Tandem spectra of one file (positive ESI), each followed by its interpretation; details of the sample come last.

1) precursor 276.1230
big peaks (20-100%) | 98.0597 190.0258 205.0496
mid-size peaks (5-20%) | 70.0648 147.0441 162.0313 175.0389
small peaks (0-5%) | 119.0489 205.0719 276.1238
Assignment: Likely formula C15H17NO4 ([M+H]+, ion C15H18NO4+). Eluted at 18.2 min.
Structure candidates for C15H17NO4 [M+H]+, most likely first: COc1cc2c(cc1C=CC(=O)N1CCCC1)OCO2, p=49%; COc1cc(C=CC(=O)N2CCCC2)cc2c1OCO2, p=5%; something else, p=46%
Peak formulas, by exact mass: 70.0648 C4H8N+; 98.0597 C5H8NO+; 119.0489 C8H7O+; 147.0441 C9H7O2+; 175.0389 C10H7O3+; 190.0258 C10H6O4+•; 205.0496 C11H9O4+ loss of C4H9N; 276.1238 C15H18NO4+ (precursor)

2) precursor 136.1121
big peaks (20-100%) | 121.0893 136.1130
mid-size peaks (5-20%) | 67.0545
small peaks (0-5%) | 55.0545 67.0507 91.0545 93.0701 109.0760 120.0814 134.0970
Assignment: Ion formula C9H14N+; adduct and structure open. Eluted at 18.1 min.
Peak formulas, by exact mass: 55.0545 C4H7+ loss of C5H7N; 67.0545 C5H7+ loss of C4H7N; 91.0545 C7H7+ loss of C2H7N; 93.0701 C7H9+ loss of C2H5N; 120.0814 C8H10N+ loss of CH4; 121.0893 C8H11N+•; 136.1130 C9H14N+ (precursor)

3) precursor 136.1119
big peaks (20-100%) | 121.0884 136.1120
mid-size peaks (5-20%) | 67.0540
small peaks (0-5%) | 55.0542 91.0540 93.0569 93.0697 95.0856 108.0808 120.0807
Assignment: Ion formula C9H14N+; adduct and structure open. Eluted at 18.2 min.
Peak formulas, by exact mass: 55.0542 C4H7+ loss of C5H7N; 67.0540 C5H7+ loss of C4H7N; 91.0540 C7H7+ loss of C2H7N; 93.0697 C7H9+ loss of C2H5N; 95.0856 C7H11+ loss of C2H3N; 120.0807 C8H10N+ loss of CH4; 121.0884 C8H11N+•; 136.1120 C9H14N+ (precursor)

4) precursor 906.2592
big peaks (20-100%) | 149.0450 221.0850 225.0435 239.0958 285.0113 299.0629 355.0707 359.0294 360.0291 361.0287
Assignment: No confident match or formula. Eluted at 18.4 min.

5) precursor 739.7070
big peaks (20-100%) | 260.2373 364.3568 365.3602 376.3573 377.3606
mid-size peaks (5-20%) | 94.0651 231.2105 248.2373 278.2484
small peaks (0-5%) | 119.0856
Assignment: Not annotated. Eluted at 18.0 min.

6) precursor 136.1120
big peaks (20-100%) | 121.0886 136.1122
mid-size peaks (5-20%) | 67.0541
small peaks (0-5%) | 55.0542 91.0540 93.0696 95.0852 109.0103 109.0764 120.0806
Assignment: Ion formula C9H14N+; adduct and structure open. Eluted at 18.3 min.
Peak formulas, by exact mass: 55.0542 C4H7+ loss of C5H7N; 67.0541 C5H7+ loss of C4H7N; 91.0540 C7H7+ loss of C2H7N; 93.0696 C7H9+ loss of C2H5N; 120.0806 C8H10N+ loss of CH4; 121.0886 C8H11N+•; 136.1122 C9H14N+ (precursor)

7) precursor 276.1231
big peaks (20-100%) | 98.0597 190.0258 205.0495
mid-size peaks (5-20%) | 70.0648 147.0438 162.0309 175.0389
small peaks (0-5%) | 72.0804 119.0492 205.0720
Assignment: Likely formula C15H17NO4 ([M+H]+, ion C15H18NO4+). Eluted at 18.4 min.
Structure candidates for C15H17NO4 [M+H]+, most likely first: COc1cc2c(cc1C=CC(=O)N1CCCC1)OCO2, p=49%; COc1cc(C=CC(=O)N2CCCC2)cc2c1OCO2, p=5%; something else, p=46%
Peak formulas, by exact mass: 70.0648 C4H8N+; 98.0597 C5H8NO+; 147.0438 C9H7O2+; 175.0389 C10H7O3+; 190.0258 C10H6O4+•; 205.0495 C11H9O4+ loss of C4H9N

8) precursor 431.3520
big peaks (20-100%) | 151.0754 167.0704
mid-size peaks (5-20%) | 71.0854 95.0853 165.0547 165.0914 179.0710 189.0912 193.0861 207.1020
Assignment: Ion formula C28H47O3+; adduct and structure open. Eluted at 18.1 min.
Peak formulas, by exact mass: 71.0854 C5H11+; 95.0853 C7H11+; 151.0754 C9H11O2+; 165.0547 C9H9O3+; 165.0914 C10H13O2+; 167.0704 C9H11O3+; 179.0710 C10H11O3+; 189.0912 C12H13O2+; 193.0861 C11H13O3+; 207.1020 C12H15O3+

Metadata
Sample origin: Piper
Mass spectrometer: Orbitrap ID-X
Preparation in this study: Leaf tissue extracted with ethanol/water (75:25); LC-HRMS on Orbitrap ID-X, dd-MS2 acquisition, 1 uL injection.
Extract: ethanol/water 75:25
Material: leaf
Method: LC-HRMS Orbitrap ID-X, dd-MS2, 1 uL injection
Project: Piper Plants LC-HRMS Screening
Accession: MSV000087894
